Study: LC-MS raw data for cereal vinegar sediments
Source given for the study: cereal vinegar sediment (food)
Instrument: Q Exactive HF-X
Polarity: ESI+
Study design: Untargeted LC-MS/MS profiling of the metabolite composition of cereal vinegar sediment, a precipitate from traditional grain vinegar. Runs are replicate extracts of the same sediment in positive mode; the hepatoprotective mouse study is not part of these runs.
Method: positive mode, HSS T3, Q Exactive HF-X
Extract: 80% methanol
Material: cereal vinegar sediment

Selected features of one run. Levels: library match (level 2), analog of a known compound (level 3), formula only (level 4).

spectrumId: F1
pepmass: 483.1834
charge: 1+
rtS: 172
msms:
  110.0719: 91  # C5H8N3+
  156.0773: 100  # C6H10N3O2+
  189.0076: 10
  207.0183: 11
  219.0182: 11
  225.0993: 27  # C9H13N4O3+
  231.0178: 10
  243.1099: 34  # C9H15N4O4+
  291.0405: 10
  309.0506: 37
  378.1440: 14
  437.1784: 13  # C18H25N6O7+ (CH2O2 lost)
  465.1793: 14
  483.1896: 47  # C19H27N6O9+ (precursor)
-> C19H27N6O9+; most likely C19H26N6O9 as [M+H]+. No structure assigned. Class: Polypeptides.

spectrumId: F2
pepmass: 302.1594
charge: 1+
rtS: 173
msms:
  70.0660: 14  # C4H8N+
  85.0292: 11  # C4H5O2+
  122.0606: 78  # C7H8NO+
  127.0870: 15
  128.0712: 25  # C6H10NO2+
  138.0919: 30  # C8H12NO+
  140.0349: 15  # C6H6NO3+
  140.0711: 100  # C7H10NO2+
  140.1072: 16  # C8H14NO+
  238.1196: 11
  256.1302: 20
  257.1132: 15
  284.1143: 19
  284.1495: 22  # C14H22NO5+ (H2O lost)
-> C14H24NO6+; most likely C14H23NO6 as [M+H]+. No structure assigned.

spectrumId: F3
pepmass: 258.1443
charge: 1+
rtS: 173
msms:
  84.0451: 19  # C4H6NO+
  108.0450: 4
  126.0555: 17  # C6H8NO2+
  130.0502: 100  # C5H8NO3+
-> The ion is C11H20N3O4+.

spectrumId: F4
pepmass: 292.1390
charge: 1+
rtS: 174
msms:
  84.0452: 14  # C4H6NO+
  85.0292: 9  # C4H5O2+
  97.0292: 19  # C5H5O2+
  100.0401: 12  # C4H6NO2+
  126.0555: 8  # C6H8NO2+
  130.0504: 100  # C5H8NO3+
  172.0611: 24  # C7H10NO4+
  226.0719: 7  # C10H12NO5+ (C2H10O2 lost)
  238.0717: 20
  242.1030: 15  # C11H16NO5+ (CH6O2 lost)
  256.0822: 10
  256.1185: 14  # C12H18NO5+ (2 H2O lost)
  274.1291: 62  # C12H20NO6+ (H2O lost)
  292.1404: 10  # C12H22NO7+ (precursor)
-> The ion is C12H22NO7+.

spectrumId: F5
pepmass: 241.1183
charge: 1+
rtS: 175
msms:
  70.0659: 7  # C4H8N+
  81.0343: 15  # C5H5O+
  84.0452: 30  # C4H6NO+
  112.0400: 10  # C5H6NO2+
  130.0505: 17  # C5H8NO3+
  151.1235: 9  # C9H15N2+ (C2H2O4 lost)
  154.0504: 20  # C7H8NO3+ (C4H9NO lost)
  180.1014: 6
  181.1343: 9
  182.0813: 6  # C9H12NO3+ (C2H5NO lost)
  195.0753: 8
  223.1087: 10  # C11H15N2O3+ (H2O lost)
  224.0921: 10  # C11H14NO4+ (NH3 lost)
  241.1201: 100  # C11H17N2O4+ (precursor)
-> The ion is C11H17N2O4+.

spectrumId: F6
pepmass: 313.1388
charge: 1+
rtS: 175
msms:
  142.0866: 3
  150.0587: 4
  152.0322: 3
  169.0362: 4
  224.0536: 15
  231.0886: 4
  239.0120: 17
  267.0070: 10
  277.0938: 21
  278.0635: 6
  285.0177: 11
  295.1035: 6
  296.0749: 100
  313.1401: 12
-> Not annotated.

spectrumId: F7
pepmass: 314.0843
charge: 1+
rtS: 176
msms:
  152.0325: 3
  224.0538: 12  # C8H11NNaO5+ (C3H6O3 lost)
  278.0636: 5
  296.0752: 77  # C11H15NNaO7+ (H2O lost)
  314.0861: 100  # C11H17NNaO8+ (precursor)
-> The ion is C11H17NNaO8+.

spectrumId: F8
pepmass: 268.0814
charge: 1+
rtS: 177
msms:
  70.0660: 6  # C4H8N+
  86.0971: 3
  110.0718: 12
  136.0623: 13
  139.0870: 18
  156.0773: 32
  176.0712: 9  # C10H10NO2+ (C2H4O4 lost)
  208.0611: 6  # C10H10NO4+ (C2H4O2 lost)
  222.0768: 100  # C11H12NO4+ (CH2O2 lost)
  223.0805: 5
  250.0725: 5  # C12H12NO5+ (H2O lost)
  250.1082: 4
  251.1513: 4
  268.0820: 25  # C12H14NO6+ (precursor)
-> C12H14NO6+; most likely C12H13NO6 as [M+H]+. No structure assigned.

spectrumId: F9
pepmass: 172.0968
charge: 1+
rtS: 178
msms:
  84.0816: 16  # C5H10N+ (C3H4O3 lost)
  86.0608: 5  # C4H8NO+ (C4H6O2 lost)
  98.0972: 4  # C6H12N+ (C2H2O3 lost)
  121.0081: 3
  126.0558: 8  # C6H8NO2+ (C2H6O lost)
  126.0918: 87  # C7H12NO+ (CH2O2 lost)
  131.0542: 3
  144.1024: 5  # C7H14NO2+ (CO lost)
  172.0973: 100  # C8H14NO3+ (precursor)
-> The ion is C8H14NO3+.

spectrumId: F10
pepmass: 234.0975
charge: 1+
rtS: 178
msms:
  70.0660: 9  # C4H8N+
  84.0452: 16  # C4H6NO+
  102.0557: 7  # C4H8NO2+
  126.0555: 19  # C6H8NO2+
  128.0712: 8  # C6H10NO2+
  130.0504: 30  # C5H8NO3+
  168.0661: 10  # C8H10NO3+ (CH6O3 lost)
  186.0080: 9
  188.0924: 18  # C8H14NO4+ (CH2O2 lost)
  198.0772: 8  # C9H12NO4+ (2 H2O lost)
  198.1126: 9
  216.0873: 18  # C9H14NO5+ (H2O lost)
  216.1237: 17
  234.0995: 100  # C9H16NO6+ (precursor)
-> The ion is C9H16NO6+.
Candidates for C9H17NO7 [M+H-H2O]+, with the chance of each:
- CC(NC(C=O)C(O)C(O)C(O)CO)C(=O)O 10%
- other 90%

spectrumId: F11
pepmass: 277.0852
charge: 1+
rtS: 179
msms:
  56.0503: 4  # C3H6N+
  84.0452: 18  # C4H6NO+
  102.0556: 5  # C4H8NO2+
  130.0504: 19  # C5H8NO3+
  130.0867: 26  # C6H12NO2+
  148.0606: 3
  166.0537: 14  # C5H12NO3S+
  167.0821: 12  # C8H11N2O2+
  186.0078: 3
  195.0769: 18  # C9H11N2O3+ (CH6O2S lost)
  213.0876: 100  # C9H13N2O4+ (CH4OS lost)
  259.0738: 4
  277.0878: 4  # C10H17N2O5S+ (precursor)
-> The ion is C10H17N2O5S+.

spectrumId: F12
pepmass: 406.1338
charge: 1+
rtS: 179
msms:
  70.0659: 17  # C4H8N+
  97.0291: 32  # C5H5O2+
  130.0504: 100  # C5H8NO3+
  148.0609: 21  # C5H10NO4+
  205.0289: 17
  226.0720: 50  # C10H12NO5+
  238.0717: 33  # C11H12NO5+
  256.0819: 20  # C11H14NO6+
  275.1248: 20
  322.1408: 29
  342.1673: 24
  370.1629: 22
  371.1460: 18
  388.1715: 31
-> The ion is C16H24NO11+.

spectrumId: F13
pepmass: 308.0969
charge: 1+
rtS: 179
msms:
  70.0660: 30  # C4H8N+
  84.0452: 100  # C4H6NO+
  97.0291: 21  # C5H5O2+
  112.0876: 11
  115.0400: 11  # C5H7O3+
  130.0503: 38  # C5H8NO3+
  182.0816: 7  # C9H12NO3+
  216.0873: 10  # C9H14NO5+ (C2H4O4 lost)
  234.9774: 7
  239.0121: 13
  244.0820: 32  # C10H14NO6+ (CH2O2 + H2O lost)
  272.1133: 12
  290.0879: 30  # C11H16NO8+ (H2O lost)
  290.1234: 27
-> Ion formula probably C11H18NO9+. Class: Carboxylic acids and derivatives.

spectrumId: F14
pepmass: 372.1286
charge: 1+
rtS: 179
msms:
  73.0293: 15  # C3H5O2+
  97.0291: 9  # C5H5O2+
  130.0503: 10  # C5H8NO3+
  176.0713: 9  # C10H10NO2+
  194.0819: 13  # C10H12NO3+
  210.0764: 14  # C10H12NO4+
  222.0771: 25  # C11H12NO4+
  240.0871: 100  # C11H14NO5+
  273.0676: 9
  326.1264: 14
  336.1095: 29  # C16H18NO7+ (2 H2O lost)
  354.1192: 53  # C16H20NO8+ (H2O lost)
  354.1762: 26
  372.1328: 54  # C16H22NO9+ (precursor)
-> The ion is C16H22NO9+.

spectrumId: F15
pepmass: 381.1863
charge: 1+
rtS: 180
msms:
  72.0816: 26  # C4H10N+
  84.0451: 13  # C4H6NO+
  130.0504: 100  # C5H8NO3+
  150.0916: 10  # C9H12NO+
  198.0769: 8  # C9H12NO4+
  216.1238: 12  # C10H18NO4+
  219.1349: 8  # C9H19N2O4+
  224.0042: 7  # C5H6NO9+
  231.1349: 13  # C10H19N2O4+
  232.1190: 5  # C10H18NO5+
  234.1344: 12  # C10H20NO5+
  297.1457: 64  # C14H21N2O5+ (CH8O4 lost)
  327.1558: 11  # C15H23N2O6+ (3 H2O lost)
  345.1675: 17  # C15H25N2O7+ (2 H2O lost)
-> C15H29N2O9+; most likely C15H28N2O9 as [M+H]+. No structure assigned.

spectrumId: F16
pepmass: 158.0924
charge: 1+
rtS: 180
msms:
  70.0659: 12  # C4H8N+ (C2H4N2O2 lost)
  98.0607: 1
  106.9926: 5
  112.0875: 16  # C5H10N3+ (CH2O2 lost)
  112.1120: 1
  113.0715: 1
  115.0872: 1  # C5H11N2O+ (HNCO lost)
  116.0711: 1  # C5H10NO2+ (CH2N2 lost)
  125.0032: 2
  140.0024: 1
  140.0350: 1
  140.0713: 1
  141.0663: 2  # C6H9N2O2+ (NH3 lost)
  158.0929: 100  # C6H12N3O2+ (precursor)
-> C6H12N3O2+; most likely C6H11N3O2 as [M+H]+. No structure assigned.
Candidates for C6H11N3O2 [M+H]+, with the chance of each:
- NC1=NCCCC(C(=O)O)N1 24%
- other 76%

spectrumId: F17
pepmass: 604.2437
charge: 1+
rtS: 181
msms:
  72.0816: 3
  85.0293: 14  # C4H5O2+
  97.0288: 6  # C5H5O2+
  118.0872: 9  # C5H12NO2+
  127.0390: 6  # C6H7O3+
  130.0865: 9  # C6H12NO2+
  145.0501: 7  # C6H9O4+
  196.0967: 9
  216.1234: 16  # C10H18NO4+
  234.1336: 8
  244.1188: 29  # C11H18NO5+
  262.1293: 100  # C11H20NO6+
  424.1818: 6  # C17H30NO11+
-> C23H42NO17+; most likely C23H41NO17 as [M+H]+. No structure assigned.

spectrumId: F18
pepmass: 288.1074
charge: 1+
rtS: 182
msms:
  70.0660: 6  # C4H8N+
  81.0343: 5  # C5H5O+
  84.0452: 4  # C4H6NO+
  97.0291: 8  # C5H5O2+
  126.0555: 19  # C6H8NO2+
  130.0503: 7  # C5H8NO3+
  144.0661: 5  # C6H10NO3+
  156.0657: 5  # C7H10NO3+
  168.0660: 5  # C8H10NO3+
  198.0755: 6
  242.1153: 9
  252.0817: 4
  270.0974: 14
  288.1080: 100  # C12H18NO7+ (precursor)
-> The ion is C12H18NO7+.

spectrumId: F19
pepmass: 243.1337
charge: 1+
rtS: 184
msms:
  69.0344: 10  # C4H5O+
  70.0660: 21  # C4H8N+
  84.0452: 24  # C4H6NO+
  97.0291: 55  # C5H5O2+
  126.0919: 47  # C7H12NO+
  130.0504: 100  # C5H8NO3+
  140.1076: 10  # C8H14NO+
  142.0504: 10  # C6H8NO3+
  156.0775: 16
  180.0661: 36  # C9H10NO3+ (C2H9NO lost)
  208.0614: 11
  225.0887: 10
  226.0717: 55
  243.1349: 63  # C11H19N2O4+ (precursor)
-> The ion is C11H19N2O4+. Class: Carboxylic acids and derivatives.

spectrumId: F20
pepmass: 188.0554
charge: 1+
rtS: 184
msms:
  84.0452: 9  # C4H6NO+
  114.0556: 31  # C5H8NO2+ (C2H2O3 lost)
  128.0711: 8
  142.0503: 100  # C6H8NO3+ (CH2O2 lost)
  142.0865: 11
  142.1231: 22
  170.0455: 4  # C7H8NO4+ (H2O lost)
-> The ion is C7H10NO5+.

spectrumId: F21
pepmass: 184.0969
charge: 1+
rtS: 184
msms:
  70.0659: 2  # C4H8N+
  71.0500: 1  # C4H7O+
  89.0603: 1  # C4H9O2+ (C5H5NO lost)
  96.0451: 14  # C5H6NO+ (C4H8O2 lost)
  96.0813: 1  # C6H10N+ (C3H4O3 lost)
  112.0511: 2
  138.0554: 2  # C7H8NO2+ (C2H6O lost)
  138.0918: 1  # C8H12NO+ (CH2O2 lost)
  155.0712: 1  # C8H11O3+ (CH3N lost)
  156.1025: 1  # C8H14NO2+ (CO lost)
  166.0491: 1
  166.0868: 13  # C9H12NO2+ (H2O lost)
  166.1058: 3
  184.0974: 100  # C9H14NO3+ (precursor)
-> The ion is C9H14NO3+.

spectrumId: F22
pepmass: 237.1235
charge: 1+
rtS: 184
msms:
  81.0342: 9  # C5H5O+
  84.0452: 9  # C4H6NO+
  97.0291: 12  # C5H5O2+
  109.0290: 57  # C6H5O2+
  114.0556: 5  # C5H8NO2+
  130.0505: 8  # C5H8NO3+
  142.0503: 8  # C6H8NO3+ (C6H9N lost)
  154.0504: 33  # C7H8NO3+ (C5H9N lost)
  164.0711: 29  # C9H10NO2+ (C3H7NO lost)
  174.0767: 15
  177.1030: 11  # C10H13N2O+ (C2H4O2 lost)
  192.0660: 100  # C10H10NO3+ (C2H7N lost)
  210.0766: 9
  237.1242: 19  # C12H17N2O3+ (precursor)
-> The ion is C12H17N2O3+.

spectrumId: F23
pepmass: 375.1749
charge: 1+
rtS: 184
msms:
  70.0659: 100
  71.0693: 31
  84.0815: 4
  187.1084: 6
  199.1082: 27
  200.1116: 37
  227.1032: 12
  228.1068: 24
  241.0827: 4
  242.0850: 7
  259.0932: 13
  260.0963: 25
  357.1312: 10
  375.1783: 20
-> No annotation.

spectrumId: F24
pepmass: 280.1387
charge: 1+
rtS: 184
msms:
  72.0816: 19  # C4H10N+
  98.0607: 14  # C5H8NO+
  118.0869: 22  # C5H12NO2+
  130.0869: 22  # C6H12NO2+
  136.0626: 14
  177.0551: 35  # C10H9O3+
  196.0975: 26  # C10H14NO3+ (CH8O4 lost)
  212.0925: 100  # C10H14NO4+ (CH8O3 lost)
  216.1239: 51  # C10H18NO4+ (CH2O2 + H2O lost)
  234.1356: 18  # C10H20NO5+ (CH2O2 lost)
  244.1190: 60  # C11H18NO5+ (2 H2O lost)
  262.0933: 33
  262.1276: 97
  263.1135: 24  # C11H19O7+ (NH3 lost)
-> C11H22NO7+; most likely C11H21NO7 as [M+H]+. No structure assigned.

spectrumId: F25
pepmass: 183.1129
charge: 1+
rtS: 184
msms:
  69.0343: 6  # C4H5O+
  72.9379: 3
  85.0291: 2
  96.0451: 4  # C5H6NO+ (C4H9NO lost)
  97.9694: 3
  113.9642: 13
  123.0921: 12  # C7H11N2+ (C2H4O2 lost)
  135.0921: 9  # C8H11N2+ (CH4O2 lost)
  139.0870: 3  # C7H11N2O+ (C2H4O lost)
  141.9591: 7
  159.9696: 3
  165.1027: 56  # C9H13N2O+ (H2O lost)
  166.0866: 4  # C9H12NO2+ (NH3 lost)
  183.1132: 100  # C9H15N2O2+ (precursor)
-> The ion is C9H15N2O2+.

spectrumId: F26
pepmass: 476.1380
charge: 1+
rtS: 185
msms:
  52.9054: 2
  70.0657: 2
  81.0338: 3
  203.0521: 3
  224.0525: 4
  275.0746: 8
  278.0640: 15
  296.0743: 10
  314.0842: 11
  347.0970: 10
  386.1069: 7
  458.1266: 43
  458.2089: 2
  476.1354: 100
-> Unknown.

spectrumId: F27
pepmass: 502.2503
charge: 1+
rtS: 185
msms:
  70.0660: 44  # C4H8N+
  101.0715: 10  # C4H9N2O+
  110.0718: 15  # C5H8N3+
  156.0774: 100  # C6H10N3O2+
  188.0926: 11  # C8H14NO4+
  199.1087: 18  # C9H15N2O3+
  227.1037: 21  # C10H15N2O4+
  240.0984: 11  # C10H14N3O4+
  258.1094: 32  # C10H16N3O5+
  259.0922: 25  # C8H13N5O5+•
  265.1553: 32  # C14H21N2O3+
  283.1662: 12  # C14H23N2O4+
  293.1508: 12  # C15H21N2O4+
  318.1310: 20  # C12H20N3O7+
-> C21H36N5O9+; most likely C21H35N5O9 as [M+H]+. No structure assigned.

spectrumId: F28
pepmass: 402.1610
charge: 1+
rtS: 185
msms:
  81.0344: 19  # C5H5O+
  84.0452: 40
  85.0292: 63  # C4H5O2+
  97.0292: 60  # C5H5O2+
  109.0290: 50  # C6H5O2+
  127.0395: 100  # C6H7O3+
  145.0501: 42  # C6H9O4+
  187.0604: 94  # C8H11O5+
  192.0661: 63  # C10H10NO3+
  205.0713: 81  # C8H13O6+
  241.0822: 39
  259.0931: 54
  337.1029: 28  # C12H19NO10+•
  384.1322: 29
-> The ion is C14H28NO12+.

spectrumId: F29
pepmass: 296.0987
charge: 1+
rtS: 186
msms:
  99.0448: 6  # C5H7O2+
  111.0447: 11  # C6H7O2+
  117.0552: 15  # C5H9O3+
  152.0571: 100  # C5H6N5O+
  153.0411: 4
  179.0905: 7
  186.0764: 4
  232.0834: 4
  278.0878: 6
  296.0995: 65  # C11H14N5O5+ (precursor)
-> C11H14N5O5+; most likely C11H13N5O5 as [M+H]+. No structure assigned.

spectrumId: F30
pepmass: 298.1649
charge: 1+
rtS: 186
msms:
  70.0659: 47  # C4H8N+
  81.0343: 33  # C5H5O+
  84.0451: 36  # C4H6NO+
  85.0290: 24  # C4H5O2+
  86.0973: 34  # C5H12N+
  97.0292: 41  # C5H5O2+
  100.0764: 27  # C5H10NO+
  127.0397: 24  # C6H7O3+
  137.0461: 42
  177.0548: 34
  212.0925: 100  # C10H14NO4+ (C5H10O lost)
  252.0863: 27
  280.1194: 93
  280.1558: 75  # C15H22NO4+ (H2O lost)
-> The ion is C15H24NO5+.

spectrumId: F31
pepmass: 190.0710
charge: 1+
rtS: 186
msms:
  84.0451: 15  # C4H6NO+
  84.0815: 4  # C5H10N+
  102.0556: 16  # C4H8NO2+ (C3H4O3 lost)
  126.0918: 21
  130.0502: 100  # C5H8NO3+ from *CC(NC(C)=O)C(=O)O
  144.0661: 5  # C6H10NO3+ (CH2O2 lost)
  144.1023: 14
  148.0608: 22  # C5H10NO4+ (C2H2O lost)
  172.0622: 4
  172.0973: 51
-> [M+H]+ of N-acetyl-dl-glutamic acid (C7H11NO5); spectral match. CC(=O)NC(CCC(=O)O)C(=O)O Isomers are not excluded.

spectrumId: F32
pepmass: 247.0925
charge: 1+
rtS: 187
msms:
  69.0343: 55  # C4H5O+
  72.0816: 60  # C4H10N+
  81.0343: 30  # C5H5O+
  84.0451: 55  # C4H6NO+
  85.0292: 36  # C4H5O2+
  97.0291: 60  # C5H5O2+
  100.0401: 41  # C4H6NO2+
  102.0557: 74  # C4H8NO2+
  130.0503: 92  # C5H8NO3+
  144.1027: 44  # C7H14NO2+
  148.0609: 100  # C5H10NO4+ (C4H5NO2 lost)
  175.0184: 52
  193.0293: 42
  201.1237: 60
-> C9H15N2O6+; most likely C9H14N2O6 as [M+H]+. No structure assigned.

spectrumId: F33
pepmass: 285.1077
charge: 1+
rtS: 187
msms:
  70.0661: 6  # C4H8N+
  84.0451: 8  # C4H6NO+
  155.0818: 6  # C7H11N2O2+
  182.0819: 61  # C9H12NO3+
  207.0775: 12  # C10H11N2O3+ (C2H6O3 lost)
  237.0879: 7  # C11H13N2O4+ (CH4O2 lost)
  239.1030: 18  # C11H15N2O4+ (CH2O2 lost)
  240.0463: 6
  249.0871: 20  # C12H13N2O4+ (2 H2O lost)
  267.0628: 7
  267.0992: 21  # C12H15N2O5+ (H2O lost)
  267.1363: 7
  268.0818: 9  # C12H14NO6+ (NH3 lost)
  285.1088: 100  # C12H17N2O6+ (precursor)
-> C12H17N2O6+; most likely C12H16N2O6 as [M+H]+. No structure assigned.
